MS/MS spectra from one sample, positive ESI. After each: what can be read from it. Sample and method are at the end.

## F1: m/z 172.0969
strong (>30%): 126.0914 [C7H12NO+ loss of CH2O2] 172.0967 [C8H14NO3+ (precursor)]
medium (5-30%): 55.0550 [C4H7+] 59.0498 [C3H7O+] 67.0549 [C5H7+] 68.0501 [C4H6N+] 70.0294 [C3H4NO+] 70.0657 [C4H8N+] 72.0450 [C3H6NO+] 81.0704 [C6H9+ loss of C2H5NO3] 83.0860 [C6H11+ loss of C2H3NO3] 89.0714 89.9402 90.9037 93.0578 98.0968 [C6H12N+ loss of C2H2O3] 108.0811 [C7H10N+ loss of CH2O2 + H2O] 111.0442 [C6H7O2+ loss of C2H7NO] 122.0193 127.0948 130.9665 131.9298 132.0036 136.9311 148.9770 150.0141 154.9417 170.0961
Annotation?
Ion formula C8H14NO3+; adduct and structure open. It comes off at 113 s.

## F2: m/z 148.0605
strong (>30%): 84.0449 [C4H6NO+ loss of CH2O2 + H2O] 130.0499 [C5H8NO3+ loss of H2O]
medium (5-30%): 84.0812 85.0483 91.0546 102.0553 [C4H8NO2+ loss of CH2O2]
weak (<5%): 56.0502 [C3H6N+ loss of C2H4O4] 119.0858
Annotation?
C5H9NO4, seen as [M+H]+. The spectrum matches glutamic acid, NC(CCC(=O)O)C(=O)O (MSI level 2). (Organic acids and derivatives > Carboxylic acids and derivatives). It comes off at 96 s.

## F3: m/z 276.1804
strong (>30%): 85.0288 [C4H5O2+] 113.0000 276.1806 [C13H26NO5+ (precursor)]
medium (5-30%): 56.9656 57.0704 [C4H9+] 60.0816 [C3H10N+] 69.0703 [C5H9+] 70.0658 [C4H8N+] 81.0341 [C5H5O+] 81.0704 [C6H9+] 84.0449 [C4H6NO+] 84.0812 [C5H10N+] 84.9602 97.0651 [C6H9O+] 126.0222 136.9312 137.0459 140.0680 144.1018 [C7H14NO2+] 154.9416 172.9526 181.9793 197.9518 235.1684 236.9408 252.9188 254.9094 256.9002
Best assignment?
CAR 6:0;O, C13H25NO5, [M+H]+; acylcarnitine by its class-specific fragments. It comes off at 97 s.

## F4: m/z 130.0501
strong (>30%): 84.0448 [C4H6NO+ loss of CH2O2] 90.0553
medium (5-30%): 86.0968 97.0079 130.0499 [C5H8NO3+ (precursor)]
weak (<5%): 78.9976 84.0812 87.0558 122.0192
Annotation?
Ion formula C5H8NO3+; adduct and structure open. It comes off at 103 s.
Possible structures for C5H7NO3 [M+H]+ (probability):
Pyroglutamic acid, O=C1CCC(C(=O)O)N1 (0.13)
other (0.87)

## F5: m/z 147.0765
strong (>30%): 84.0449 [C4H6NO+ loss of CH5NO2] 130.0499 [C5H8NO3+ loss of NH3]
medium (5-30%): 84.0812 102.0553 [C4H8NO2+ loss of CH3NO]
weak (<5%): 56.0502 [C3H6N+ loss of C2H5NO3] 72.0814 85.0481 87.0446 122.0195 130.0863
What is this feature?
[M+H]+, C5H10N2O3, N=C(O)CCC(N)C(=O)O, Glutamine [level 2]. Belongs to Organic acids and derivatives / Carboxylic acids and derivatives. It comes off at 103 s.

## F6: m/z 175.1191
strong (>30%): 60.0563 70.0657 [C4H8N+] 116.0708 [C5H10NO2+ loss of CH5N3] 175.1190 [C6H15N4O2+ (precursor)]
medium (5-30%): 55.9351 72.0813 [C4H10N+] 106.9922 113.0712 118.0863 128.9508 130.0975 [C5H12N3O+ loss of CH3NO] 135.0032 135.9453 158.0923 [C6H12N3O2+ loss of NH3] 159.0763
weak (<5%): 56.9655 71.0690 91.0545 112.0870 [C5H10N3+ loss of CH5NO2] 125.0026
Identity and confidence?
Formula C6H14N4O2, ion [M+H]+. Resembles Arginine (C(CNC(=N)N)CC(N)C(=O)O) but not peak for peak; possibly an isomer. Compound class: Organic acids and derivatives / Carboxylic acids and derivatives. It comes off at 93 s.

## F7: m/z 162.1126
strong (>30%): 103.0393 [C4H7O3+ loss of C3H9N] 162.1125 [C7H16NO3+ (precursor)]
medium (5-30%): 55.0186 [C3H3O+] 60.0815 [C3H10N+] 80.9456 84.9602 85.0289 [C4H5O2+ loss of C3H11NO] 102.0918 [C5H12NO+ loss of C2H4O2] 139.9822
weak (<5%): 55.0549 [C4H7+] 56.9655 57.0342 [C3H5O+] 72.0450 [C3H6NO+ loss of C4H10O2] 79.0549 [C6H7+ loss of CH9NO3] 84.0449 [C4H6NO+ loss of C3H10O2] 91.0546 [C7H7+ loss of H9NO3] 93.0703 98.9559 101.0602 [C5H9O2+ loss of C2H7NO] 105.0701 114.9565 116.9654 117.0701 137.9869 138.0340 138.9860 140.0299 160.1332
What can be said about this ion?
Ion formula C7H16NO3+; adduct and structure open. It comes off at 112 s.

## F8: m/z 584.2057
strong (>30%): 147.0587 [C5H11N2OS+] 325.0997 454.1425
medium (5-30%): 84.0448 [C4H6NO+] 102.0375 [C4H8NS+] 118.0323 [C4H8NOS+] 130.0501 [C5H8NO3+] 131.0455 [C4H7N2O3+] 149.0739 [C5H13N2OS+] 177.0324 185.0381 [C7H9N2O2S+] 209.0055 231.0437 326.1012 437.1516
weak (<5%): 70.0658 [C4H8N+] 71.0612 [C3H7N2+] 92.9826 104.1069 130.0326 [C5H8NOS+] 136.0615 152.0571 155.0811 [C7H11N2O2+] 181.0458 [C4H9N2O6+] 436.1337 566.1976 [C21H36N5O9S2+ loss of H2O] 584.2012 [C21H38N5O10S2+ (precursor)]
What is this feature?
Likely formula C21H37N5O10S2 ([M+H]+, ion C21H38N5O10S2+). It comes off at 109 s.
Possible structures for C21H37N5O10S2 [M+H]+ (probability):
CC(C)(CO)C(O)C(=O)NCCC(=O)NCCSSCC(NC(=O)CCC(N)C(=O)O)C(=O)NCC(=O)O (in silico) (0.23)
other (0.77)

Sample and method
Species: Mus musculus
MS platform: Q Exactive
Material: heart slices
Latitude and longitude as deposited: 35.19 N, 97.44 W
Method: C8 column, positive mode, Q Exactive
Extract: methanol-water (1:1)
Dataset: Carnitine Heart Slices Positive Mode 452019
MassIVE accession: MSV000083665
